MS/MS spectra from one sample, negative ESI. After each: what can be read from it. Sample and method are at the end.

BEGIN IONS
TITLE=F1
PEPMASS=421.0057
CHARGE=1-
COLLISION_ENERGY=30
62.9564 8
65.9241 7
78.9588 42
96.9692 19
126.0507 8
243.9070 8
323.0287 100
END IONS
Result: Not annotated. Eluted at 8.5 min.

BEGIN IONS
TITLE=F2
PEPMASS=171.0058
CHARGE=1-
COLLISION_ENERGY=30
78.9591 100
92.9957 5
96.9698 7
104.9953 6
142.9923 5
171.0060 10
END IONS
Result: Ion C3H8O6P-, likely [M-H]- of C3H9O6P; structure open. Eluted at 8.4 min.
Chance of each structure for C3H9O6P [M-H]-: Glycerol 3-phosphate, O=P(O)(O)OCC(O)CO 46%; Glycerol 2-phosphate, O=P(O)(O)OC(CO)CO 13%; 1,1-dihydroxypropan-2-yl dihydrogen phosphate, CC(OP(=O)(O)O)C(O)O 5%; not listed 36%
Peak formulas, by exact mass: 78.9591 O3P-; 96.9698 H2O4P-; 171.0060 C3H8O6P- (precursor)

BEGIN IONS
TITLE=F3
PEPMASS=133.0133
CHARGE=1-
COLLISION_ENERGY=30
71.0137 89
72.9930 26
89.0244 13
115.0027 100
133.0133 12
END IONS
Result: Composition C4H5O5-; not identified further. Eluted at 8.6 min.
Peak formulas, by exact mass: 71.0137 C3H3O2-; 72.9930 C2HO3-; 89.0244 C3H5O3-; 115.0027 C4H3O4-; 133.0133 C4H5O5- (precursor)

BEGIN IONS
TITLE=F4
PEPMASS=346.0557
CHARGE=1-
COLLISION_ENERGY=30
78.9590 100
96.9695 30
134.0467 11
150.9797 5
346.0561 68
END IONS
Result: Level 2: adenosine 5'-monophosphate | C10H14N5O7P | [M-H]- | Nc1ncnc2c1ncn2C1OC(COP(=O)(O)O)C(O)C1O The spectrum does not separate it from 3'-AMP (Nc1ncnc2c1ncn2C1OC(CO)C(OP(=O)(O)O)C1O). Compound class: Nucleosides, nucleotides, and analogues > Purine nucleotides. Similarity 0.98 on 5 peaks. Eluted at 8.6 min.
Peak formulas, by exact mass: 78.9590 O3P-; 96.9695 H2O4P-; 346.0561 C10H13N5O7P- (precursor)

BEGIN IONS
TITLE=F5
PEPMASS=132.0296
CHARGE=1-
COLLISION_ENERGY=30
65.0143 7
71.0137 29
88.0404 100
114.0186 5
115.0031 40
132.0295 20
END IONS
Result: Composition C4H6NO4-; not identified further. Likely class: Carboxylic acids and derivatives. Eluted at 8.6 min.
Peak formulas, by exact mass: 71.0137 C3H3O2-; 88.0404 C3H6NO2-; 114.0186 C4H4NO3-; 115.0031 C4H3O4-; 132.0295 C4H6NO4- (precursor)

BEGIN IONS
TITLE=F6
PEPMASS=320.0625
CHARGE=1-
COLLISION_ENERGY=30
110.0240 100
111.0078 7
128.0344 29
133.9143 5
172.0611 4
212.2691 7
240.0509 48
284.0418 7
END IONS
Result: Ion C11H14NO10-, likely [M-H]- of C11H15NO10; structure open. Likely class: Carboxylic acids and derivatives. Eluted at 8.4 min.
Chance of each structure for C11H15NO10 [M-H]-: O=C(O)CCC(NC(=O)CC(O)(CC(=O)O)C(=O)O)C(=O)O 47%; O=C(O)CCC(NC(=O)C(O)(CC(=O)O)CC(=O)O)C(=O)O 30%; not listed 23%
Peak formulas, by exact mass: 110.0240 C5H4NO2-; 111.0078 C5H3O3-; 128.0344 C5H6NO3-; 172.0611 C7H10NO4-; 240.0509 C10H10NO6-; 284.0418 C11H10NO8-

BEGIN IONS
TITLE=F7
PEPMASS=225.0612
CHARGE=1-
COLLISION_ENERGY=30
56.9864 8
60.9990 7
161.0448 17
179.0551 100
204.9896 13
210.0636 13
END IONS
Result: Composition C7H13O8-; not identified further. Eluted at 8.4 min.
Peak formulas, by exact mass: 161.0448 C6H9O5-; 179.0551 C6H11O6-

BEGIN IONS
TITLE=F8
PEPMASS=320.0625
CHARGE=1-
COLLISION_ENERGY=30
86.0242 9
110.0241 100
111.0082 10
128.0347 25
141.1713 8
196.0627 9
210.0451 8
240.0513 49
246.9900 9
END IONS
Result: Ion C11H14NO10-, likely [M-H]- of C11H15NO10; structure open. Likely class: Carboxylic acids and derivatives. Eluted at 8.5 min.
Chance of each structure for C11H15NO10 [M-H]-: O=C(O)CCC(NC(=O)CC(O)(CC(=O)O)C(=O)O)C(=O)O 47%; O=C(O)CCC(NC(=O)C(O)(CC(=O)O)CC(=O)O)C(=O)O 30%; not listed 23%
Peak formulas, by exact mass: 86.0242 C3H4NO2-; 110.0241 C5H4NO2-; 111.0082 C5H3O3-; 128.0347 C5H6NO3-; 196.0627 C9H10NO4-; 240.0513 C10H10NO6-

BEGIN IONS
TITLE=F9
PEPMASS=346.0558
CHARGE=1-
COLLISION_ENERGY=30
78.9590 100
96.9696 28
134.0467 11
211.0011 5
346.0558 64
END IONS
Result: Neutral formula C10H14N5O7P ([M-H]-); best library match adenosine 5'-monophosphate, SMILES n1cnc2c(ncn2C2OC(COP(=O)(O)O)C(O)C2O)c1N. Could also be 3'-AMP (Nc1ncnc2c1ncn2C1OC(CO)C(OP(=O)(O)O)C1O). Belongs to Nucleosides, nucleotides, and analogues / Purine nucleotides. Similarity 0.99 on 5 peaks. Eluted at 8.6 min.
Peak formulas, by exact mass: 78.9590 O3P-; 96.9696 H2O4P-; 346.0558 C10H13N5O7P- (precursor)

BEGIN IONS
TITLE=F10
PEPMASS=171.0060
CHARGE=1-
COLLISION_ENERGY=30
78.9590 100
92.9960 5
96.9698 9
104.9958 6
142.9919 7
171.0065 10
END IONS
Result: Ion C3H8O6P-, likely [M-H]- of C3H9O6P; structure open. Eluted at 8.7 min.
Chance of each structure for C3H9O6P [M-H]-: Glycerol 2-phosphate, O=P(O)(O)OC(CO)CO 30%; Glycerol 3-phosphate, O=P(O)(O)OCC(O)CO 9%; 1,1-dihydroxypropan-2-yl dihydrogen phosphate, CC(OP(=O)(O)O)C(O)O 5%; not listed 56%
Peak formulas, by exact mass: 78.9590 O3P-; 96.9698 H2O4P-; 171.0065 C3H8O6P- (precursor)

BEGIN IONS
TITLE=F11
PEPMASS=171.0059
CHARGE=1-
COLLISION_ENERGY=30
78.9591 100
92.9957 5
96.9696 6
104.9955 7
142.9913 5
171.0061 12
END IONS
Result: Ion C3H8O6P-, likely [M-H]- of C3H9O6P; structure open. Eluted at 8.5 min.
Chance of each structure for C3H9O6P [M-H]-: Glycerol 3-phosphate, O=P(O)(O)OCC(O)CO 46%; Glycerol 2-phosphate, O=P(O)(O)OC(CO)CO 12%; 1,1-dihydroxypropan-2-yl dihydrogen phosphate, CC(OP(=O)(O)O)C(O)O 4%; not listed 38%
Peak formulas, by exact mass: 78.9591 O3P-; 96.9696 H2O4P-; 171.0061 C3H8O6P- (precursor)

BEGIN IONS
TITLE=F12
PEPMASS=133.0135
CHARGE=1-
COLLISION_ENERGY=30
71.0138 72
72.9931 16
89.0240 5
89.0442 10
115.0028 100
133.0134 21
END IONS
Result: Composition C4H5O5-; not identified further. Eluted at 8.4 min.
Peak formulas, by exact mass: 71.0138 C3H3O2-; 72.9931 C2HO3-; 89.0240 C3H5O3-; 115.0028 C4H3O4-; 133.0134 C4H5O5- (precursor)

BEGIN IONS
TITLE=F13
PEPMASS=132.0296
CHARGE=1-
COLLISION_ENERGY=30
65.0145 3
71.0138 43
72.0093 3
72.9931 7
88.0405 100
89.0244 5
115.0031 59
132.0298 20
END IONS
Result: [M-H]- of C4H7NO4: Aspartic acid, NC(CC(=O)O)C(=O)O. Likely class: Carboxylic acids and derivatives. Eluted at 8.4 min.
Chance of each structure for C4H7NO4 [M-H]-: Aspartic acid, NC(CC(=O)O)C(=O)O 94%; not listed 6%
Peak formulas, by exact mass: 71.0138 C3H3O2-; 72.9931 C2HO3-; 88.0405 C3H6NO2-; 89.0244 C3H5O3-; 115.0031 C4H3O4-; 132.0298 C4H6NO4- (precursor)

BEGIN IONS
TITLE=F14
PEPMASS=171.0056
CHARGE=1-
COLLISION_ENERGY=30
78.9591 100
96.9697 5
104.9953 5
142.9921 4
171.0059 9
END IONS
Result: Ion C3H8O6P-, likely [M-H]- of C3H9O6P; structure open. Eluted at 8.6 min.
Chance of each structure for C3H9O6P [M-H]-: Glycerol 3-phosphate, O=P(O)(O)OCC(O)CO 48%; Glycerol 2-phosphate, O=P(O)(O)OC(CO)CO 14%; 1,1-dihydroxypropan-2-yl dihydrogen phosphate, CC(OP(=O)(O)O)C(O)O 5%; not listed 33%
Peak formulas, by exact mass: 78.9591 O3P-; 96.9697 H2O4P-; 171.0059 C3H8O6P- (precursor)

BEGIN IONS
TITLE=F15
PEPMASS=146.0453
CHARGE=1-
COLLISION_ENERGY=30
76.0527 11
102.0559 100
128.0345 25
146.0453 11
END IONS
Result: Composition C5H8NO4-; not identified further. Eluted at 8.4 min.
Peak formulas, by exact mass: 102.0559 C4H8NO2-; 128.0345 C5H6NO3-; 146.0453 C5H8NO4- (precursor)

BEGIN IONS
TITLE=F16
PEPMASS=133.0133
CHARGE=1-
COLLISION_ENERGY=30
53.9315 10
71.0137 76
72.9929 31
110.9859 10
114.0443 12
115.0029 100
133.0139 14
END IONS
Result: Composition C4H5O5-; not identified further. Eluted at 8.7 min.
Peak formulas, by exact mass: 71.0137 C3H3O2-; 72.9929 C2HO3-; 115.0029 C4H3O4-; 133.0139 C4H5O5- (precursor)

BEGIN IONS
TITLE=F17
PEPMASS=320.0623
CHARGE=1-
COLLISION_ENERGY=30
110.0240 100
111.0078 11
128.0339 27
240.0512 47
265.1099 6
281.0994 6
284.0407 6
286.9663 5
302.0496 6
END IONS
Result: Ion C11H14NO10-, likely [M-H]- of C11H15NO10; structure open. Likely class: Carboxylic acids and derivatives. Eluted at 8.6 min.
Chance of each structure for C11H15NO10 [M-H]-: O=C(O)CCC(NC(=O)CC(O)(CC(=O)O)C(=O)O)C(=O)O 47%; O=C(O)CCC(NC(=O)C(O)(CC(=O)O)CC(=O)O)C(=O)O 30%; not listed 23%
Peak formulas, by exact mass: 110.0240 C5H4NO2-; 111.0078 C5H3O3-; 128.0339 C5H6NO3-; 240.0512 C10H10NO6-; 284.0407 C11H10NO8-; 302.0496 C11H12NO9-

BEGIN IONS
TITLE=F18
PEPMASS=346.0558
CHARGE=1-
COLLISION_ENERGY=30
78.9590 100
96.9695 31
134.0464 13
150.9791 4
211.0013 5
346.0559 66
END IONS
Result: [M-H]-, C10H14N5O7P, Nc1ncnc2c1ncn2C1OC(COP(=O)(O)O)C(O)C1O, adenosine 5'-monophosphate [level 2] Ambiguous: 3'-AMP (Nc1ncnc2c1ncn2C1OC(CO)C(OP(=O)(O)O)C1O) fits too. Belongs to Purine nucleotides. Eluted at 8.4 min.
Peak formulas, by exact mass: 78.9590 O3P-; 96.9695 H2O4P-; 150.9791 C3H4O5P-; 346.0559 C10H13N5O7P- (precursor)

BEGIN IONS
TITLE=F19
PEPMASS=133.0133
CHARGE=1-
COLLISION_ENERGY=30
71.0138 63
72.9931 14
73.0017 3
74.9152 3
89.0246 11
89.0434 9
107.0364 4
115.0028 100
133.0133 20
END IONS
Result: Composition C4H5O5-; not identified further. Likely class: Hydroxy acids and derivatives. Eluted at 8.5 min.
Peak formulas, by exact mass: 71.0138 C3H3O2-; 72.9931 C2HO3-; 89.0246 C3H5O3-; 115.0028 C4H3O4-; 133.0133 C4H5O5- (precursor)

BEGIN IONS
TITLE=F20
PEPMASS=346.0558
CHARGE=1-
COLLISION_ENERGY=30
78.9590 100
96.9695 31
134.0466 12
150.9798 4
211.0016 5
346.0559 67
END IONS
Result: [M-H]-, C10H14N5O7P, Nc1ncnc2c1ncn2C1OC(COP(=O)(O)O)C(O)C1O, adenosine 5'-monophosphate [level 2] Could also be 3'-AMP (Nc1ncnc2c1ncn2C1OC(CO)C(OP(=O)(O)O)C1O). Compound class: Nucleosides, nucleotides, and analogues > Purine nucleotides. Eluted at 8.5 min.
Peak formulas, by exact mass: 78.9590 O3P-; 96.9695 H2O4P-; 346.0559 C10H13N5O7P- (precursor)

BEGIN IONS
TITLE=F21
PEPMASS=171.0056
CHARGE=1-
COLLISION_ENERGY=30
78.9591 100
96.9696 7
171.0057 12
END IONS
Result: Ion C3H8O6P-, likely [M-H]- of C3H9O6P; structure open. Eluted at 8.4 min.
Chance of each structure for C3H9O6P [M-H]-: Glycerol 3-phosphate, O=P(O)(O)OCC(O)CO 48%; Glycerol 2-phosphate, O=P(O)(O)OC(CO)CO 23%; not listed 29%
Peak formulas, by exact mass: 78.9591 O3P-; 96.9696 H2O4P-; 171.0057 C3H8O6P- (precursor)

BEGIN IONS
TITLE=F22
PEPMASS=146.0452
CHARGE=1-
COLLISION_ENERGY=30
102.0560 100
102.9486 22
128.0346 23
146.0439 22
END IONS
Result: Composition C5H8NO4-; not identified further. Likely class: Carboxylic acids and derivatives. Eluted at 8.5 min.
Peak formulas, by exact mass: 102.0560 C4H8NO2-; 128.0346 C5H6NO3-; 146.0439 C5H8NO4- (precursor)

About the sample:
Acquired on: Thermo Q Exactive HF hybrid Orbitrap
Sample metadata: run type: pooled QC; chromatography: HILIC; XBridge BEH Amide (100 x 2.1mm,2.5um); material: HEK cells
Project: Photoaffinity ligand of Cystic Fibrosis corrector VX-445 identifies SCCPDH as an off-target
